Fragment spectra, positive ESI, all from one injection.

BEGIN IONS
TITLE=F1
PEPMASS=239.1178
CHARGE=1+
55.055 3 C4H7+ loss of C11H8N2O
60.045 3 C2H6NO+ loss of C13H9N
69.070 5 C5H9+ loss of C10H6N2O
80.050 2 C5H6N+ loss of C10H9NO
83.086 3
89.060 6
90.977 6
94.065 4 C6H8N+ loss of C9H7NO
97.101 4
100.112 5
111.117 2
118.065 7 C8H8N+ loss of C7H7NO
123.081 3
130.065 2 C9H8N+ loss of C6H7NO
133.086 3
135.117 2
146.060 30 C9H8NO+ loss of C6H7N
147.068 24 C9H9NO+•
148.072 3
158.060 2 C10H8NO+ loss of C5H7N
160.076 4 C10H10NO+ loss of C5H5N
167.155 2
198.092 10 C13H12NO+ loss of C2H3N
198.222 6
211.123 6 C14H15N2+ loss of CO
222.091 2 C15H12NO+ loss of NH3
224.094 5 C14H12N2O+•
239.118 100 precursor
END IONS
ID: Ion formula probably C15H15N2O+. Eluted at 8.2 min.

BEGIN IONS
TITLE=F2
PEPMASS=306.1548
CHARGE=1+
70.066 5
81.070 5 C6H9+
83.049 30 C5H7O+
84.081 6
86.096 8
97.065 18 C6H9O+
101.060 11 C5H9O2+
109.065 10 C7H9O+ loss of C6H15NO6
111.044 14 C6H7O2+ loss of C7H17NO5
123.081 14
125.060 9 C7H9O2+ loss of C6H15NO5
127.039 100 C6H7O3+ loss of C7H17NO4
128.043 8
129.055 5 C6H9O3+ loss of C7H15NO4
137.096 9
139.076 8 C8H11O2+ loss of C5H13NO5
145.050 58 C6H9O4+ loss of C7H15NO3
151.075 6 C9H11O2+ loss of C4H13NO5
153.091 6 C9H13O2+ loss of C4H11NO5
167.071 7 C9H11O3+ loss of C4H13NO4
169.086 21 C9H13O3+ loss of C4H11NO4
185.081 51 C9H13O4+ loss of C4H11NO3
207.102 6 C12H15O3+ loss of CH9NO4
221.956 5
225.112 13 C12H17O4+ loss of CH7NO3
243.123 13 C12H19O5+ loss of CH5NO2
253.106 7 C13H17O5+ loss of 2 H2O + NH3
289.128 14 C13H21O7+ loss of NH3
END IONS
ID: C13H24NO7+; most likely C13H20O7 as [M+NH4]+. No structure assigned. Eluted at 1.3 min.

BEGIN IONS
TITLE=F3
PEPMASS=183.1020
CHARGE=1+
57.034 4 C3H5O+ loss of C7H10O2
67.055 4 C5H7+ loss of C5H8O3
71.049 4
72.937 4
81.070 6 C6H9+ loss of C4H6O3
93.070 4
95.086 35 C7H11+ loss of C3H4O3
97.065 3
99.081 6 C6H11O+ loss of C4H4O2
107.086 8 C8H11+ loss of C2H4O3
109.065 6 C7H9O+ loss of C3H6O2
109.101 6 C8H13+ loss of C2H2O3
113.060 15 C6H9O2+ loss of C4H6O
113.964 42
119.086 13 C9H11+ loss of CH2O2 + H2O
121.101 14
123.081 100
123.117 10
124.084 10
125.060 5 C7H9O2+ loss of C3H6O
125.096 4 C8H13O+ loss of C2H2O2
131.975 13
137.096 12
141.959 9
147.081 13 C10H11O+ loss of 2 H2O
159.969 8
165.091 18 C10H13O2+ loss of H2O
183.102 5 precursor
END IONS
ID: The ion is C10H15O3+. Eluted at 2.9 min.

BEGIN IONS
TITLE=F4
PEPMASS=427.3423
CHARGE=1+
55.055 10 C4H7+
67.055 9 C5H7+
69.070 40 C5H9+
71.086 10 C5H11+
81.070 20 C6H9+
83.086 26 C6H11+
89.060 8
95.086 40 C7H11+
97.101 23 C7H13+
107.086 11 C8H11+
109.101 63 C8H13+
111.081 8 C7H11O+
111.117 13 C8H15+
113.060 15 C6H9O2+
121.102 23
123.081 11
123.117 55 C9H15+
135.117 9 C10H15+
137.097 14
137.133 16 C10H17+
149.133 9 C11H17+
151.149 21 C11H19+
155.107 8 C9H15O2+
163.148 10 C12H19+
165.091 100 C10H13O2+
167.107 7 C10H15O2+
195.139 9 C12H19O2+
363.326 9 C24H43O2+ loss of CH2O2 + H2O
END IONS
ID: Ion formula probably C25H47O5+. Eluted at 6.0 min.

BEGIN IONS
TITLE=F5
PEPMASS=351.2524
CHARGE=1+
55.055 12 C4H7+
67.055 9 C5H7+
69.070 14 C5H9+
80.948 20
81.070 19 C6H9+
90.977 23
93.070 10 C7H9+
95.086 26 C7H11+
97.065 24 C6H9O+
99.044 25 C5H7O2+
107.086 20 C8H11+
109.101 40 C8H13+
111.081 21 C7H11O+
113.060 12 C6H9O2+
119.086 15 C9H11+
121.101 29
123.081 100
123.117 17 C9H15+
133.101 11 C10H13+
135.117 15 C10H15+
137.097 20
149.133 13 C11H17+
159.117 12 C12H15+ loss of C9H20O4
161.133 10 C12H17+ loss of C9H18O4
181.123 15 C11H17O2+ loss of C10H18O2
261.221 15 C18H29O+ loss of C3H6O3
289.251 12
351.252 19 precursor
END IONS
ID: Ion formula probably C21H35O4+. Eluted at 5.1 min.

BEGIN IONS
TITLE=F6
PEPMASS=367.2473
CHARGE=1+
55.055 18 C4H7+
69.070 24 C5H9+
81.070 15 C6H9+
83.086 14 C6H11+
95.086 41 C7H11+
97.065 43 C6H9O+
99.044 18 C5H7O2+
101.060 15 C5H9O2+
107.086 23 C8H11+
109.065 23 C7H9O+
109.101 57 C8H13+
111.081 25 C7H11O+
113.060 24 C6H9O2+
121.062 14
121.101 59
123.042 14
123.081 100
123.117 21 C9H15+
135.117 18 C10H15+
137.096 16
139.076 15 C8H11O2+
139.112 28 C9H15O+
149.133 16 C11H17+
151.112 28 C10H15O+
155.107 17 C9H15O2+
161.133 15 C12H17+
163.112 21 C11H15O+
193.121 33
END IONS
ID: C21H35O5+; most likely C21H34O5 as [M+H]+. No structure assigned. Eluted at 5.1 min.

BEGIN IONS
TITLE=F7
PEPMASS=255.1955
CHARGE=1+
57.070 35 C4H9+ loss of C11H18O3
69.070 75 C5H9+ loss of C10H18O3
71.086 38
83.086 39 C6H11+ loss of C9H16O3
85.065 30 C5H9O+ loss of C10H18O2
89.060 28
95.086 95 C7H11+ loss of C8H16O3
97.065 77 C6H9O+ loss of C9H18O2
99.081 27 C6H11O+ loss of C9H16O2
107.086 64 C8H11+ loss of C7H16O3
109.101 89 C8H13+ loss of C7H14O3
111.081 32 C7H11O+ loss of C8H16O2
113.060 59 C6H9O2+ loss of C9H18O
119.086 28 C9H11+ loss of C6H16O3
121.101 96
123.081 77
123.117 42 C9H15+ loss of C6H12O3
125.097 57 C8H13O+ loss of C7H14O2
133.086 25
135.117 49 C10H15+ loss of C5H12O3
137.097 70
161.132 37 C12H17+ loss of C3H10O3
177.164 26 C13H21+ loss of C2H6O3
179.143 31 C12H19O+ loss of C3H8O2
191.180 70 C14H23+ loss of CH2O2 + H2O
219.175 63 C15H23O+ loss of 2 H2O
237.185 100 C15H25O2+ loss of H2O
239.149 26
END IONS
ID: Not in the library, but it fragments like 1-methyl-4-(6-methylhept-5-en-2-yl)-2,3-dioxabicyclo[2.2.2]oct-5-ene (CC(C)=CCCC(C)C12C=CC(C)(CC1)OO2) offset by +18.0106 = +H2O. (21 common, 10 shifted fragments) That gives C15H27O3+. The link is tentative. Eluted at 4.7 min.

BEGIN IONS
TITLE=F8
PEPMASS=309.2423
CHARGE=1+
55.055 10 C4H7+
57.070 9 C4H9+
67.055 21 C5H7+
69.070 39 C5H9+
71.086 15 C5H11+
81.070 29 C6H9+
83.086 17 C6H11+
85.065 32 C5H9O+
90.977 39
93.070 15 C7H9+
95.086 52 C7H11+
97.101 15 C7H13+
99.080 13 C6H11O+
107.086 18 C8H11+
109.101 100 C8H13+
110.105 8
121.102 23
123.117 28 C9H15+ loss of C10H18O3
127.112 9 C8H15O+ loss of C11H18O2
135.117 18 C10H15+ loss of C9H18O3
137.133 12 C10H17+ loss of C9H16O3
149.133 27 C11H17+ loss of C8H16O3
151.112 18 C10H15O+ loss of C9H18O2
151.148 21
179.143 19 C12H19O+ loss of C7H14O2
184.889 21
277.216 26 C18H29O2+ loss of CH4O
278.220 9
END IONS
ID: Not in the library, but it fragments like FA 18:3;O offset by +14.0157 = +CH2. (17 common, 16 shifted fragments) Likely C19H32O3, observed as [M+H]+. The formula is firmer than the structure. Eluted at 6.4 min.

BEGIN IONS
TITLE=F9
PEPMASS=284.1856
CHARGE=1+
93.070 15 C7H9+ loss of C8H17NO4
95.086 15 C7H11+ loss of C8H15NO4
97.065 71 C6H9O+ loss of C9H17NO3
99.044 26 C5H7O2+ loss of C10H19NO2
99.081 14 C6H11O+ loss of C9H15NO3
101.060 24 C5H9O2+ loss of C10H17NO2
107.086 15 C8H11+ loss of C7H15NO4
109.065 32 C7H9O+ loss of C8H17NO3
111.044 22 C6H7O2+ loss of C9H19NO2
111.081 17 C7H11O+ loss of C8H15NO3
113.060 48 C6H9O2+ loss of C9H17NO2
115.076 29 C6H11O2+ loss of C9H15NO2
121.065 90 C8H9O+ loss of C7H17NO3
121.102 23
123.081 100
125.060 26 C7H9O2+ loss of C8H17NO2
127.039 14 C6H7O3+ loss of C9H19NO
137.097 19
139.076 12 C8H11O2+ loss of C7H15NO2
153.055 24 C8H9O3+ loss of C7H17NO
165.091 14 C10H13O2+ loss of C5H13NO2
167.071 13 C9H11O3+ loss of C6H15NO
169.086 15 C9H13O3+ loss of C6H13NO
203.143 14 C14H19O+ loss of CH7NO3
209.118 40 C12H17O3+ loss of C3H9NO
231.138 16 C15H19O2+ loss of 2 H2O + NH3
249.149 81 C15H21O3+ loss of H2O + NH3
267.159 13 C15H23O4+ loss of NH3
END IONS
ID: The ion is C15H26NO4+. Eluted at 3.2 min.

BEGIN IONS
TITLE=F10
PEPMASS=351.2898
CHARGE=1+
55.055 18 C4H7+
57.070 30 C4H9+
67.055 16 C5H7+
69.070 79 C5H9+
71.086 16 C5H11+
80.948 86
81.070 20 C6H9+
83.086 31 C6H11+
85.101 16 C6H13+
90.977 74
95.086 59 C7H11+
97.101 40 C7H13+
107.086 21 C8H11+
109.101 100 C8H13+
111.117 19 C8H15+
119.086 15 C9H11+
121.101 36
123.081 44
123.117 65 C9H15+
125.133 17 C9H17+
135.117 24 C10H15+
137.097 43
137.133 17 C10H17+
155.107 43 C9H15O2+ loss of C13H24O
158.964 23
163.148 23 C12H19+ loss of C10H20O3
216.923 20
305.284 21 C21H37O+ loss of CH2O2
END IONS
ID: The ion is C22H39O3+. Eluted at 5.9 min.

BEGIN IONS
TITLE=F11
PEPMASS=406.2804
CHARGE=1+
55.055 27 C4H7+
57.034 27 C3H5O+
59.050 34 C3H7O+
67.055 24 C5H7+
69.070 30 C5H9+
71.049 16 C4H7O+
73.065 16 C4H9O+
81.070 18 C6H9+
83.086 28 C6H11+
85.065 21 C5H9O+
95.086 56 C7H11+
97.065 100 C6H9O+
99.044 70 C5H7O2+
99.081 38 C6H11O+
101.060 52 C5H9O2+
107.086 29 C8H11+
109.065 25 C7H9O+
109.101 24 C8H13+
111.081 35 C7H11O+
113.060 50 C6H9O2+
115.076 27 C6H11O2+
121.101 37
123.042 19
123.081 79
123.117 18 C9H15+
125.097 18 C8H13O+
137.097 22
233.115 30
END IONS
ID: C20H40NO7+; most likely C20H36O7 as [M+NH4]+. No structure assigned. Eluted at 4.4 min.

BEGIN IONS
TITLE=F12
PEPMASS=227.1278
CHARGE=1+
69.070 4 C5H9+ loss of C7H10O4
81.070 4 C6H9+ loss of C6H10O4
85.065 14 C5H9O+ loss of C7H10O3
95.086 8 C7H11+ loss of C5H8O4
97.065 5 C6H9O+ loss of C6H10O3
100.112 7
107.086 12 C8H11+ loss of C4H8O4
109.065 32 C7H9O+ loss of C5H10O3
109.101 10 C8H13+ loss of C4H6O4
113.060 100 C6H9O2+ loss of C6H10O2
119.086 7 C9H11+ loss of C3H8O4
121.101 13
123.081 28
123.117 10 C9H15+ loss of C3H4O4
125.096 4 C8H13O+ loss of C4H6O3
133.102 4 C10H13+ loss of C2H6O4
135.081 48 C9H11O+ loss of C3H8O3
147.117 31 C11H15+ loss of CH4O4
149.096 6 C10H13O+ loss of C2H6O3
149.133 5 C11H17+ loss of CH2O4
151.112 54 C10H15O+ loss of C2H4O3
163.112 4 C11H15O+ loss of CH2O2 + H2O
165.128 12 C11H17O+ loss of CH2O3
167.107 5 C10H15O2+ loss of C2H4O2
169.086 8 C9H13O3+ loss of C3H6O
175.112 17
193.123 58
211.133 38
END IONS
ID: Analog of Methyl jasmonate (CCC=CCC1C(=O)CCC1CC(=O)OC); mass difference +1.9793, +O -CH2. 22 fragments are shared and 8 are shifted. Ion C12H19O4+, neutral C12H18O4. The scaffold is a hypothesis. Eluted at 3.4 min.

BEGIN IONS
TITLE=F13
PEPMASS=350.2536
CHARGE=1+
55.055 40 C4H7+
57.034 26 C3H5O+
59.050 46 C3H7O+
67.055 16 C5H7+
69.034 16 C4H5O+
69.070 40 C5H9+
71.050 16 C4H7O+
73.065 56 C4H9O+
81.070 13 C6H9+
83.049 15 C5H7O+
83.086 13 C6H11+
85.029 13 C4H5O2+
85.065 17 C5H9O+
95.049 23 C6H7O+
95.086 41 C7H11+
97.065 100 C6H9O+
99.044 100 C5H7O2+
99.080 21 C6H11O+
101.060 79 C5H9O2+
109.065 19 C7H9O+
111.081 26 C7H11O+
113.060 68 C6H9O2+
115.076 25 C6H11O2+
121.101 24
123.081 59
137.096 24
179.068 13
291.157 15
END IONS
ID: C17H36NO6+; most likely C17H32O6 as [M+NH4]+. No structure assigned. Eluted at 3.7 min.

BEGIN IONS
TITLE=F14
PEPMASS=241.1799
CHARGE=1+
69.070 20 C5H9+ loss of C9H16O3
81.070 15 C6H9+ loss of C8H16O3
83.086 15 C6H11+ loss of C8H14O3
85.065 14 C5H9O+ loss of C9H16O2
93.070 10 C7H9+ loss of C7H16O3
95.086 29 C7H11+ loss of C7H14O3
97.065 18 C6H9O+ loss of C8H16O2
99.044 23 C5H7O2+ loss of C9H18O
99.081 11 C6H11O+ loss of C8H14O2
107.086 41 C8H11+ loss of C6H14O3
109.065 9 C7H9O+ loss of C7H16O2
109.101 100 C8H13+ loss of C6H12O3
111.080 9 C7H11O+ loss of C7H14O2
113.060 19
119.086 12 C9H11+ loss of C5H14O3
121.101 32
123.081 25
123.117 44 C9H15+ loss of C5H10O3
125.096 14 C8H13O+ loss of C6H12O2
135.117 11 C10H15+ loss of C4H10O3
137.096 13
147.117 12 C11H15+ loss of C3H10O3
163.148 50 C12H19+ loss of C2H6O3
165.127 15 C11H17O+ loss of C3H8O2
177.164 10 C13H21+ loss of CH2O2 + H2O
187.149 12 C14H19+ loss of 3 H2O
205.159 24 C14H21O+ loss of 2 H2O
223.169 40 C14H23O2+ loss of H2O
END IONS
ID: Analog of 7-methylidene-10-oxo-4-propan-2-ylundec-5-enoic acid (C=C(C=CC(CCC(=O)O)C(C)C)CCC(C)=O); mass difference -12.0000, -C. (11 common, 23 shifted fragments) So [M+H]+ of C14H24O3. The scaffold is a hypothesis. Eluted at 4.2 min.

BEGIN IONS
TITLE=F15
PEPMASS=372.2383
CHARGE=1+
67.055 19 C5H7+
74.097 32
85.065 20 C5H9O+
93.070 19 C7H9+
95.086 59 C7H11+
97.065 96 C6H9O+
99.044 64 C5H7O2+
99.081 36 C6H11O+
101.060 30 C5H9O2+
107.086 32 C8H11+
109.065 48 C7H9O+
109.101 47 C8H13+
111.044 37 C6H7O2+
111.081 43 C7H11O+
113.060 76 C6H9O2+
115.076 24 C6H11O2+
121.101 46
123.081 100
123.117 24 C9H15+
125.060 24 C7H9O2+
125.096 25 C8H13O+
127.076 33 C7H11O2+
135.080 17 C9H11O+
137.096 25
139.076 28 C8H11O2+
141.091 23 C8H13O2+
155.107 27 C9H15O2+
169.086 34 C9H13O3+
END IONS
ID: The ion is C19H34NO6+. Eluted at 4.1 min.

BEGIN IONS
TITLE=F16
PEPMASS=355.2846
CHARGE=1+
57.070 8 C4H9+
67.055 7 C5H7+
69.070 31 C5H9+
81.070 18 C6H9+
83.086 25 C6H11+
85.065 9 C5H9O+
90.977 28
95.086 41 C7H11+
97.065 7 C6H9O+
97.101 15 C7H13+
101.060 9 C5H9O2+
107.086 10 C8H11+
109.101 100 C8H13+
111.117 7 C8H15+
115.076 7 C6H11O2+
121.102 15
123.117 39 C9H15+
125.096 7 C8H13O+
127.112 7 C8H15O+
135.117 11 C10H15+
137.133 16 C10H17+
143.107 8 C8H15O2+
149.133 22 C11H17+
151.148 37 C11H19+
163.148 6 C12H19+ loss of C9H20O4
177.164 9 C13H21+ loss of C8H18O4
220.935 17
291.269 10
END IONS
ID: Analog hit: MG 16:1 | [M+H-H2O]+ | delta +44.0262 | +C2H4O. 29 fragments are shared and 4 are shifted. That gives C21H39O4+. The formula is firmer than the structure. Eluted at 5.6 min.

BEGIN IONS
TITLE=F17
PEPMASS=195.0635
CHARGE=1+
69.034 10 C4H5O+ loss of C4H7NaO3
73.029 14 C3H5O2+ loss of C5H7NaO2
81.070 10 C6H9+ loss of C2H3NaO4
89.060 100 C4H9O2+ loss of C4H3NaO2
95.049 11 C6H7O+ loss of C2H5NaO3
107.086 14
109.065 27 C7H9O+ loss of CH3NaO3
109.101 9
111.081 11 C7H11O+ loss of CHNaO3
123.081 12
125.965 10
126.972 17
131.951 12
133.086 25
134.097 9
135.044 20 C8H7O2+ loss of H5NaO2
135.081 14
135.117 11
137.097 14
149.962 23
151.076 14
153.055 9 C8H9O3+ loss of H3NaO
153.091 9
172.953 28
172.978 20
172.990 15
178.050 13
195.063 35 precursor
END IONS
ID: The ion is C8H12NaO4+. Another ion of the same compound would help confirm this. Eluted at 1.6 min.

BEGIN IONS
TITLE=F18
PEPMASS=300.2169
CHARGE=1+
69.070 34 C5H9+
81.070 33 C6H9+
95.086 53 C7H11+
97.065 69 C6H9O+
99.044 44 C5H7O2+
101.060 31 C5H9O2+ loss of C11H21NO2
107.086 34 C8H11+ loss of C8H19NO4
109.065 77 C7H9O+ loss of C9H21NO3
109.101 87 C8H13+ loss of C8H17NO4
111.044 100 C6H7O2+ loss of C10H23NO2
111.081 25 C7H11O+ loss of C9H19NO3
113.060 39 C6H9O2+ loss of C10H21NO2
121.102 38
123.081 77
123.117 25 C9H15+ loss of C7H15NO4
125.096 38 C8H13O+ loss of C8H17NO3
137.097 67
143.107 21 C8H15O2+ loss of C8H15NO2
147.081 36 C10H11O+ loss of C6H19NO3
151.148 33 C11H19+ loss of C5H11NO4
155.107 19 C9H15O2+ loss of C7H15NO2
165.091 46 C10H13O2+ loss of C6H17NO2
171.102 21 C9H15O3+ loss of C7H15NO
183.102 21 C10H15O3+ loss of C6H15NO
191.180 28 C14H23+ loss of C2H7NO4
209.190 37 C14H25O+ loss of C2H5NO3
237.185 21 C15H25O2+ loss of CH5NO2
249.149 92
END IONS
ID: Ion formula probably C16H30NO4+. Eluted at 4.1 min.

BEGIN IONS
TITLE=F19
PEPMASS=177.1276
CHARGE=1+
69.034 10 C4H5O+ loss of C8H12
73.029 7
88.022 20
93.070 20 C7H9+ loss of C5H8O
95.086 11 C7H11+ loss of C5H6O
105.070 18 C8H9+ loss of C4H8O
107.086 43 C8H11+ loss of C4H6O
109.101 9 C8H13+ loss of C4H4O
119.086 100 C9H11+ loss of C3H6O
120.089 8
121.065 17 C8H9O+ loss of C4H8
121.101 66
123.081 8
128.951 7
131.086 16 C10H11+ loss of C2H6O
133.102 18 C10H13+ loss of C2H4O
135.081 24 C9H11O+ loss of C3H6
135.117 51 C10H15+ loss of C2H2O
136.089 14 C9H12O+•
137.097 74
144.094 7
145.029 9
149.096 13 C10H13O+ loss of C2H4
149.133 30 C11H17+ loss of CO
159.117 94 C12H15+ loss of H2O
160.120 10
161.096 20 C11H13O+ loss of CH4
177.128 90 precursor
END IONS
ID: The ion is C12H17O+. Eluted at 3.6 min.

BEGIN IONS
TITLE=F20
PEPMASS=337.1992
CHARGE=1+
81.070 20 C6H9+
83.086 21 C6H11+
85.065 15 C5H9O+
91.890 28
95.086 42 C7H11+
97.065 34 C6H9O+
99.044 23 C5H7O2+
101.060 17 C5H9O2+
107.086 28 C8H11+
109.065 28 C7H9O+
109.101 64 C8H13+
111.044 27 C6H7O2+
111.081 32 C7H11O+
113.060 41 C6H9O2+
115.076 20 C6H11O2+
119.086 15 C9H11+
121.101 43
123.081 100
123.117 26 C9H15+
125.097 23 C8H13O+
127.076 15 C7H11O2+
135.117 15 C10H15+
137.097 31
139.076 14 C8H11O2+ loss of C9H19NaO3
139.112 15 C9H15O+ loss of C8H15NaO4
165.091 22 C10H13O2+ loss of C7H17NaO3
277.178 53 C15H26NaO3+ loss of C2H4O2
337.199 88 precursor
END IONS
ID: The ion is C17H30NaO5+. Another ion of the same compound would help confirm this. Eluted at 4.3 min.

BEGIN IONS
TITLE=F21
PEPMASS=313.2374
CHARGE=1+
67.055 22 C5H7+
69.070 25 C5H9+
81.070 41 C6H9+
83.086 21 C6H11+
85.065 15 C5H9O+
93.070 16 C7H9+
95.086 59 C7H11+
97.065 29 C6H9O+
99.080 19 C6H11O+
101.060 16 C5H9O2+
107.086 30 C8H11+
109.101 100 C8H13+
111.081 16 C7H11O+
113.060 15 C6H9O2+
119.086 18 C9H11+ loss of C9H22O4
121.101 42
123.081 35
123.117 38 C9H15+ loss of C9H18O4
125.096 20 C8H13O+ loss of C10H20O3
127.112 15 C8H15O+ loss of C10H18O3
133.102 14 C10H13+ loss of C8H20O4
135.117 24 C10H15+ loss of C8H18O4
137.096 21
147.117 15 C11H15+ loss of C7H18O4
149.133 32 C11H17+ loss of C7H16O4
159.117 15 C12H15+ loss of C6H18O4
161.132 17 C12H17+ loss of C6H16O4
279.232 25
END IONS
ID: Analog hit: FA 18:2;O | [M+H]+ | delta +15.9949 | +O. (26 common, 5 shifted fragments) That gives C18H32O4 ([M+H]+). The link is tentative. Eluted at 4.6 min.

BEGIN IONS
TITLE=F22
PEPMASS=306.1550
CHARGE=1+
86.097 41
95.086 29 C7H11+
97.065 100 C6H9O+
101.060 61 C5H9O2+
109.065 45 C7H9O+ loss of C6H15NO6
109.101 28 C8H13+ loss of C5H11NO7
113.060 43 C6H9O2+ loss of C7H15NO5
115.076 66 C6H11O2+ loss of C7H13NO5
121.102 22
123.081 55
125.060 29 C7H9O2+ loss of C6H15NO5
127.076 22 C7H11O2+ loss of C6H13NO5
137.097 56
139.076 23 C8H11O2+ loss of C5H13NO5
143.071 21 C7H11O3+ loss of C6H13NO4
155.107 45 C9H15O2+ loss of C4H9NO5
157.077 21
165.091 38 C10H13O2+ loss of C3H11NO5
167.071 62 C9H11O3+ loss of C4H13NO4
169.086 58 C9H13O3+ loss of C4H11NO4
183.102 50 C10H15O3+ loss of C3H9NO4
185.081 81 C9H13O4+ loss of C4H11NO3
207.102 26 C12H15O3+ loss of CH9NO4
225.112 60 C12H17O4+ loss of CH7NO3
243.124 43 C12H19O5+ loss of CH5NO2
253.108 32 C13H17O5+ loss of 2 H2O + NH3
289.129 29 C13H21O7+ loss of NH3
306.155 23 precursor
END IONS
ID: The ion is C13H24NO7+. Eluted at 2.2 min.

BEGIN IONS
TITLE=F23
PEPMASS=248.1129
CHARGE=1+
55.055 8 C4H7+ loss of C6H11NO6
59.050 4 C3H7O+ loss of C7H11NO5
71.049 7 C4H7O+ loss of C6H11NO5
85.065 12 C5H9O+ loss of C5H9NO5
95.086 4 C7H11+ loss of C3H7NO6
97.065 12 C6H9O+ loss of C4H9NO5
99.044 40 C5H7O2+ loss of C5H11NO4
101.060 7 C5H9O2+ loss of C5H9NO4
109.065 6 C7H9O+ loss of C3H9NO5
111.044 51 C6H7O2+ loss of C4H11NO4
111.081 10 C7H11O+ loss of C3H7NO5
112.048 4
113.060 29 C6H9O2+ loss of C4H9NO4
115.076 5 C6H11O2+ loss of C4H7NO4
123.081 8
125.060 6 C7H9O2+ loss of C3H9NO4
127.076 8 C7H11O2+ loss of C3H7NO4
135.044 5 C8H7O2+ loss of C2H11NO4
141.055 7 C7H9O3+ loss of C3H9NO3
141.091 4
153.055 10 C8H9O3+ loss of C2H9NO3
153.091 4 C9H13O2+ loss of CH5NO4
155.070 9 C8H11O3+ loss of C2H7NO3
171.065 100 C8H11O4+ loss of C2H7NO2
172.069 9
173.081 5 C8H13O4+ loss of C2H5NO2
213.113 5
231.087 15 C10H15O6+ loss of NH3
END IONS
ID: C10H18NO6+; most likely C10H14O6 as [M+NH4]+. No structure assigned. Eluted at 2.5 min.

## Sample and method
Source: Mus musculus
Instrument: Q Exactive
Sample metadata: treatment: mono-colonized with Bacteroides massiliensis; material: feces
Dataset: Mono-Colonized GF Reporter Mice
